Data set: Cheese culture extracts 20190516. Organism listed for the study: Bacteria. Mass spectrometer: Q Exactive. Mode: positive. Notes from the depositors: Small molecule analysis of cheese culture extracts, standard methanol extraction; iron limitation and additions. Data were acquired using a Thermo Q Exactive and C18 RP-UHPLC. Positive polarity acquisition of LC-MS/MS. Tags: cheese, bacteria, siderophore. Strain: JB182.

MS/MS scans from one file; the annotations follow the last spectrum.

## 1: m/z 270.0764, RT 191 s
Main peaks (>20%) | 213.0548 [C13H9O3+], 241.0499 [C14H9O4+], 242.0814 [C14H12NO3+], 270.0764 [C15H12NO4+ (precursor)]
Other peaks (<20%) | 70.0654, 105.0335, 157.0651, 181.0650, 185.0600 [C12H9O2+], 197.0598 [C13H9O2+], 209.0602 [C14H9O2+], 214.0865 [C13H12NO2+], 224.0709 [C14H10NO2+], 225.0549 [C14H9O3+], 227.0705 [C14H11O3+], 252.0659 [C15H10NO3+], 253.0497 [C15H9O4+]
## 2: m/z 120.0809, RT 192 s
Main peaks (>20%) | 103.0544 [C8H7+], 120.0809 [C8H10N+ (precursor)]
Other peaks (<20%) | 56.0501 [C3H6N+], 65.0390 [C5H5+], 74.0604, 91.0544 [C7H7+], 92.0496 [C6H6N+], 93.0700 [C7H9+], 95.0492, 102.0551, 118.0653
## 3: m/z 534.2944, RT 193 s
Main peaks (>20%) | 70.0656 [C4H8N+], 86.0967 [C5H12N+], 213.1238 [C10H17N2O3+]
Other peaks (<20%) | 72.0812, 84.0446, 84.0810 [C5H10N+], 116.0708 [C5H10NO2+], 120.0810 [C8H10N+], 129.1023, 181.0976, 183.1498 [C10H19N2O+], 191.1188, 209.0922, 211.1445 [C11H19N2O2+], 326.2081 [C16H28N3O4+]
## 4: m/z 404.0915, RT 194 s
Main peaks (>20%) | 230.0275 [C12H8NO2S+], 258.0224 [C13H8NO3S+]
Other peaks (<20%) | 70.0655, 84.0446 [C4H6NO+], 101.0711, 102.0551 [C4H8NO2+], 130.0501 [C5H8NO3+], 147.0766 [C5H11N2O3+], 275.0488 [C13H11N2O3S+], 359.0702 [C17H15N2O5S+], 387.0650 [C18H15N2O6S+], 404.0910 [C18H18N3O6S+ (precursor)]
## 5: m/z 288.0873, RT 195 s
Main peaks (>20%) | 213.0549 [C13H9O3+], 214.0866 [C13H12NO2+], 224.1285, 241.0500 [C14H9O4+], 242.0815 [C14H12NO3+], 270.0765 [C15H12NO4+]
Other peaks (<20%) | 56.0500 [C3H6N+], 70.0655, 74.0240 [C2H4NO2+], 75.0267, 81.0702, 95.0856, 114.0552, 123.0806, 149.0269, 166.0535, 178.1228, 224.0709 [C14H10NO2+], 227.0704, 243.0660, 253.0501, 288.0872 [C15H14NO5+ (precursor)]
## 6: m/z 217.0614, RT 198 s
Main peaks (>20%) | 200.0345 [C11H6NO3+], 217.0613 [C11H9N2O3+ (precursor)]
Other peaks (<20%) | 70.0656, 172.0396 [C10H6NO2+], 189.0661 [C10H9N2O2+]
## 7: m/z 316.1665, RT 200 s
Main peaks (>20%) | 86.0967 [C5H12N+], 130.0653 [C9H8N+], 155.1182 [C8H15N2O+], 157.0764 [C10H9N2+], 171.1131 [C8H15N2O2+], 175.0869 [C10H11N2O+], 270.1606 [C16H20N3O+], 298.1556 [C17H20N3O2+], 316.1661 [C17H22N3O3+ (precursor)]
Other peaks (<20%) | 70.0655, 84.0810 [C5H10N+], 120.0811 [C8H10N+], 127.1234 [C7H15N2+], 134.0604 [C8H8NO+], 146.0603 [C9H8NO+], 158.0605 [C10H8NO+], 159.0921 [C10H11N2+], 183.1133 [C9H15N2O2+], 185.0712 [C11H9N2O+], 195.1130 [C10H15N2O2+], 243.1496 [C15H19N2O+], 288.1717 [C16H22N3O2+]
## 8: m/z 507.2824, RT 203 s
Main peaks (>20%) | 86.0966 [C5H12N+], 120.0809 [C8H10N+], 229.1187 [C10H17N2O4+], 235.1081 [C12H15N2O3+]
Other peaks (<20%) | 70.0655 [C4H8N+], 131.1180, 132.1021 [C6H14NO2+], 183.1131 [C9H15N2O2+], 189.1024, 201.1235, 218.0815, 263.1030 [C13H15N2O4+], 279.1708 [C15H23N2O3+], 330.1819 [C18H24N3O3+], 348.1922 [C18H26N3O4+], 376.1875 [C19H26N3O5+], 394.1976 [C19H28N3O6+], 507.2818 [C25H39N4O7+ (precursor)]
## 9: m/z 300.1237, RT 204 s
Main peaks (>20%) | 91.0544 [C7H7+], 136.0759 [C8H10NO+], 165.0549 [C9H9O3+], 182.0814 [C9H12NO3+]
Other peaks (<20%) | 119.0493 [C8H7O+], 123.0442 [C7H7O2+], 147.0443 [C9H7O2+], 254.1178 [C16H16NO2+]
## 10: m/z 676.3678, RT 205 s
Main peaks (>20%) | 70.0655 [C4H8N+], 86.0966 [C5H12N+], 110.0714 [C5H8N3+], 116.0707 [C5H10NO2+], 183.1494 [C10H19N2O+], 210.0876 [C9H12N3O3+], 211.1443 [C11H19N2O2+], 213.1237 [C10H17N2O3+], 238.0826 [C10H12N3O4+], 351.1667 [C16H23N4O5+]
Other peaks (<20%) | 56.0500 [C3H6N+], 72.0811 [C4H10N+], 84.0446 [C4H6NO+], 84.0810 [C5H10N+], 120.0809 [C8H10N+], 129.1023 [C6H13N2O+], 166.0537, 166.0864 [C9H12NO2+], 220.0719 [C10H10N3O3+], 229.1549 [C11H21N2O3+], 244.1297 [C10H18N3O4+], 326.2082
## 11: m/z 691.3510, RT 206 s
Main peaks (>20%) | 70.0655 [C4H8N+], 86.0966 [C5H12N+], 173.1287 [C8H17N2O2+], 201.1235 [C9H17N2O3+], 213.1236 [C10H17N2O3+]
Other peaks (<20%) | 56.0500, 72.0811 [C4H10N+], 84.0446 [C4H6NO+], 84.0809 [C5H10N+], 102.0551, 104.0529 [C4H10NS+], 116.0707 [C5H10NO2+], 120.0809 [C8H10N+], 129.1024 [C6H13N2O+], 175.1192, 183.1493 [C10H19N2O+], 217.1343 [C13H17N2O+], 245.1299, 251.1215, 263.1396 [C14H19N2O3+], 332.1646, 360.1929
## 12: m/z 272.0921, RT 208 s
Main peaks (>20%) | 130.0500 [C5H8NO3+], 209.0600 [C14H9O2+], 227.0704 [C14H11O3+], 255.0655 [C15H11O4+], 272.0920 [C15H14NO4+ (precursor)]
Other peaks (<20%) | 56.0500 [C3H6N+], 84.0446 [C4H6NO+], 129.0659, 131.0536, 147.0765, 149.0235 [C8H5O3+], 165.0699 [C13H9+], 181.0648 [C13H9O+], 199.0754 [C13H11O2+], 211.0756 [C14H11O2+], 213.0549 [C13H9O3+], 226.0865 [C14H12NO2+], 227.0369, 237.0551 [C15H9O3+], 243.0654 [C14H11O4+], 244.0972 [C14H14NO3+], 254.0814 [C15H12NO3+]
## 13: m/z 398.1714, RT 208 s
Main peaks (>20%) | 227.1183 [C14H15N2O+], 255.1132 [C15H15N2O2+], 283.1082 [C16H15N2O3+]
Other peaks (<20%) | 70.0656 [C4H8N+], 84.0810, 86.0967 [C5H12N+], 116.0709, 120.0811, 130.0651 [C9H8N+], 287.0577, 398.1715 [C21H24N3O5+ (precursor)]
## 14: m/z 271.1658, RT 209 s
Main peaks (>20%) | 130.0500 [C5H8NO3+]
Other peaks (<20%) | 55.0548 [C4H7+], 83.0606 [C4H7N2+], 84.0446 [C4H6NO+], 97.1013 [C7H13+], 101.0711 [C4H9N2O+], 125.0962 [C8H13O+], 129.0660 [C5H9N2O2+], 142.1228 [C8H16NO+], 147.0766 [C5H11N2O3+], 243.0650, 254.1392, 271.1654 [C13H23N2O4+ (precursor)]
## 15: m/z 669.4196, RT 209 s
Main peaks (>20%) | 70.0655 [C4H8N+], 152.1436 [C10H18N+], 170.1541 [C10H20NO+], 251.1757 [C14H23N2O2+], 269.1863 [C14H25N2O3+]
Other peaks (<20%) | 69.0702, 72.0811, 84.0446 [C4H6NO+], 84.0810 [C5H10N+], 86.0966 [C5H12N+], 100.0394 [C4H6NO2+], 102.0914 [C5H12NO+], 120.0809 [C8H10N+], 129.1024, 165.1025 [C9H13N2O+], 166.0865 [C9H12NO2+], 168.1021 [C9H14NO2+], 201.1235 [C9H17N2O3+], 263.1395, 283.1292 [C13H19N2O5+], 401.2403 [C18H33N4O6+], 469.3022 [C23H41N4O6+]
## 16: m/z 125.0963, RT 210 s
Main peaks (>20%) | 55.0548 [C4H7+], 79.0545 [C6H7+], 81.0701 [C6H9+], 97.1013 [C7H13+], 107.0856 [C8H11+], 125.0963 [C8H13O+ (precursor)]
Other peaks (<20%) | 55.0184 [C3H3O+], 57.0341, 67.0547 [C5H7+], 69.0339 [C4H5O+], 69.0703 [C5H9+], 70.0655, 83.0494 [C5H7O+], 83.0857 [C6H11+], 91.0543 [C7H7+], 95.0856, 97.0650, 97.0762, 105.0701
## 17: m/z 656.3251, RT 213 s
Main peaks (>20%) | 70.0655 [C4H8N+], 147.0766 [C5H11N2O3+], 244.1296 [C10H18N3O4+]
Other peaks (<20%) | 70.0292 [C3H4NO+], 84.0810, 86.0966 [C5H12N+], 115.0868 [C5H11N2O+], 120.0809 [C8H10N+], 130.0500 [C5H8NO3+], 138.1279 [C9H16N+], 167.0817 [C8H11N2O2+], 175.0715 [C6H11N2O4+], 183.1494 [C10H19N2O+], 213.0872 [C9H13N2O4+], 227.1031 [C10H15N2O4+], 282.1087 [C12H16N3O5+], 300.1192 [C12H18N3O6+], 367.1981 [C17H27N4O5+], 385.2088 [C17H29N4O6+], 395.1932 [C18H27N4O6+], 413.2037 [C18H29N4O7+], 656.3262 [C28H46N7O11+ (precursor)]
## 18: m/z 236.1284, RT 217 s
Main peaks (>20%) | 72.0811 [C4H10N+ valine immonium], 91.0543 [C7H7+ benzyl/tropylium], 118.0863 [C5H12NO2+], 120.0809
Other peaks (<20%) | 55.0548 [C4H7+], 166.0864, 190.1227 [C12H16NO+]
## 19: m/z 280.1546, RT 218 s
Main peaks (>20%) | 136.0759 [C8H10NO+ tyrosine immonium], 165.0549 [C9H9O3+], 182.0814 [C9H12NO3+]
Other peaks (<20%) | 71.0859 [C5H11+], 91.0544 [C7H7+ benzyl/tropylium], 99.0806 [C6H11O+], 119.0493 [C8H7O+], 123.0442 [C7H7O2+], 147.0443 [C9H7O2+], 234.1491 [C14H20NO2+]
## 20: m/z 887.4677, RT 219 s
Main peaks (>20%) | 70.0655 [C4H8N+], 120.0809 [C8H10N+], 136.0759 [C8H10NO+], 155.0817 [C7H11N2O2+], 183.1494 [C10H19N2O+], 337.2238 [C17H29N4O3+]
Other peaks (<20%) | 86.0966 [C5H12N+], 115.0868, 116.0708 [C5H10NO2+], 127.0869 [C6H11N2O+], 148.0607, 211.1444 [C11H19N2O2+], 217.1340 [C13H17N2O+], 233.1288 [C13H17N2O2+], 240.1710 [C12H22N3O2+], 245.1292 [C14H17N2O2+], 252.1347 [C12H18N3O3+], 261.1240 [C14H17N2O3+], 263.1397, 268.1663, 365.2188, 480.2820
## 21: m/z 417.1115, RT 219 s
Main peaks (>20%) | 130.0500 [C5H8NO3+], 226.0864 [C14H12NO2+], 254.0815 [C15H12NO3+], 271.0426 [C15H11O3S+], 288.0692 [C15H14NO3S+], 311.0852 [C17H15N2O2S+], 313.1008 [C17H17N2O2S+], 417.1116 [C20H21N2O6S+ (precursor)]
Other peaks (<20%) | 56.0500 [C3H6N+], 84.0446 [C4H6NO+], 88.0394 [C3H6NO2+], 211.0757, 214.0323 [C12H8NOS+], 215.0398, 227.0943, 243.0112 [C13H7O3S+], 243.0477 [C14H11O2S+], 255.0893, 283.1085 [C16H15N2O3+], 286.0534 [C15H12NO3S+], 296.0742 [C17H14NO2S+], 329.0960 [C17H17N2O3S+]
## 22: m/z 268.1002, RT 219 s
Main peaks (>20%) | 56.0500 [C3H6N+], 91.0543 [C7H7+ benzyl/tropylium], 104.0529 [C4H10NS+], 133.0319 [C5H9O2S+], 150.0585 [C5H12NO2S+], 174.0915 [C11H12NO+], 220.0971 [C12H14NO3+]
Other peaks (<20%) | 61.0111 [C2H5S+], 74.0604 [C3H8NO+], 102.0551 [C4H8NO2+], 222.0950 [C12H16NOS+]
## 23: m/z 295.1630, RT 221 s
Main peaks (>20%) | 295.1633 [C13H24N2NaO4+ (precursor)]
Other peaks (<20%) | 123.0529 [C4H8N2NaO+], 124.0373 [C4H7NNaO2+], 151.0480 [C5H8N2NaO2+], 152.0320 [C5H7NNaO3+], 153.0159, 165.0662, 169.0586 [C5H10N2NaO3+], 191.0340, 219.0291, 250.1423 [C12H21NNaO3+], 277.1525, 278.1367 [C13H21NNaO4+]
## 24: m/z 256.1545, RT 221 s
Main peaks (>20%) | 84.0446 [C4H6NO+], 130.0500 [C5H8NO3+]
Other peaks (<20%) | 57.0704 [C4H9+], 102.0551 [C4H8NO2+], 109.1012, 127.1119 [C8H15O+], 144.1385, 145.1419
## 25: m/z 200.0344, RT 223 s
Main peaks (>20%) | 172.0394 [C10H6NO2+]
Other peaks (<20%) | 86.0965, 89.0386, 105.0335, 116.0496, 128.0495 [C9H6N+], 144.0445 [C9H6NO+], 146.0601, 154.0287, 190.0498, 191.0339, 200.0338 [C11H6NO3+ (precursor)]

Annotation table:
1 (270.0764): Composition C15H12NO4+; not identified further.
2 (120.0809): Composition C8H10N+; not identified further.
3 (534.2944): C26H40N5O7+; most likely C26H39N5O7 as [M+H]+. No structure assigned.
4 (404.0915): Ion C18H18N3O6S+; neutral C18H17N3O6S, RDBE 12; structure open.
5 (288.0873): C15H14NO5+; most likely C15H13NO5 as [M+H]+. No structure assigned.
6 (217.0614): Composition C11H9N2O3+; not identified further.
7 (316.1665): [M+H]+ of C17H21N3O3; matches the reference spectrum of CC(C)CC1NC(=O)C2CC3(O)c4ccccc4NC3N2C1=O. Stereochemistry is not determined. (Organoheterocyclic compounds > Indoles and derivatives)
8 (507.2824): C25H39N4O7+; most likely C25H38N4O7 as [M+H]+. No structure assigned. Class: Polypeptides. Estimated probability 1.00.
9 (300.1237): C17H18NO4+; most likely C17H17NO4 as [M+H]+. No structure assigned. Class: Carboxylic acids and derivatives.
Structure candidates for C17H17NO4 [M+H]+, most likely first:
  3-(4-hydroxyphenyl)-2-[(2-phenylacetyl)amino]propanoic acid, O=C(Cc1ccccc1)NC(Cc1ccc(O)cc1)C(=O)O 0.30
  something else 0.70
10 (676.3678): C32H50N7O9+; most likely C32H49N7O9 as [M+H]+. No structure assigned.
11 (691.3510): Composition C33H51N6O8S+; not identified further. Class: Polypeptides.
12 (272.0921): Composition C15H14NO4+; not identified further. Estimated probability 0.99.
13 (398.1714): C21H24N3O5+; most likely C21H23N3O5 as [M+H]+. No structure assigned. Class: Carboxylic acids and derivatives.
14 (271.1658): C13H23N2O4+; most likely C13H22N2O4 as [M+H]+. No structure assigned. Class: Carboxylic acids and derivatives.
15 (669.4196): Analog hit: deferrioxamine E | O=C1CCC(=O)N(O)CCCCCNC(=O)CCC(=O)N(O)CCCCCNC(=O)CCC(=O)N(O)CCCCCN1 | [M+H]+ | delta +68.0626 | +C5H8. Likely C32H56N6O9, observed as [M+H]+. The scaffold is a hypothesis.
16 (125.0963): Composition C8H13O+; not identified further.
17 (656.3251): C28H46N7O11+; most likely C28H45N7O11 as [M+H]+. No structure assigned.
18 (236.1284): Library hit: CC(C)C(NC(=O)Cc1ccccc1)C(=O)O; C13H17NO3; [M+H]+.
19 (280.1546): Level 2: C15H21NO4 | [M+H]+ | CCCCCC(=O)NC(Cc1ccc(O)cc1)C(=O)O
20 (887.4677): C46H63N8O10+; most likely C46H62N8O10 as [M+H]+. No structure assigned. Class: Carboxylic acids and derivatives.
Structure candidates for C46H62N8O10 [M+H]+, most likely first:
  CCC(C)C(NC(=O)C1CCCN1C(=O)CNC(=O)C1CCCN1C(=O)C(Cc1ccccc1)NC(=O)C1CCCN1C(=O)C(N)Cc1ccc(O)cc1)C(=O)N1CCCC1C(=O)O 0.49
  CC(C)CC(NC(=O)C1CCCN1C(=O)CNC(=O)C1CCCN1C(=O)C(Cc1ccccc1)NC(=O)C1CCCN1C(=O)C(N)Cc1ccc(O)cc1)C(=O)N1CCCC1C(=O)O (in silico) 0.04
  something else 0.47
21 (417.1115): Tentative composition C20H21N2O6S+.
22 (268.1002): Level 2: C13H17NO3S | [M+H]+ | c1ccccc1CC(=O)NC(CCSC)C(=O)O
23 (295.1630): C13H24N2NaO4+; most likely C13H24N2O4 as [M+Na]+. No structure assigned. Estimated probability 1.00.
Structure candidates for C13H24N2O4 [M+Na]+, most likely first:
  N-octanoylglutamine, CCCCCCCC(=O)NC(CCC(N)=O)C(=O)O 0.21
  something else 0.79
24 (256.1545): Composition C13H22NO4+; not identified further.
25 (200.0344): Composition C11H6NO3+; not identified further. Estimated probability 0.99.
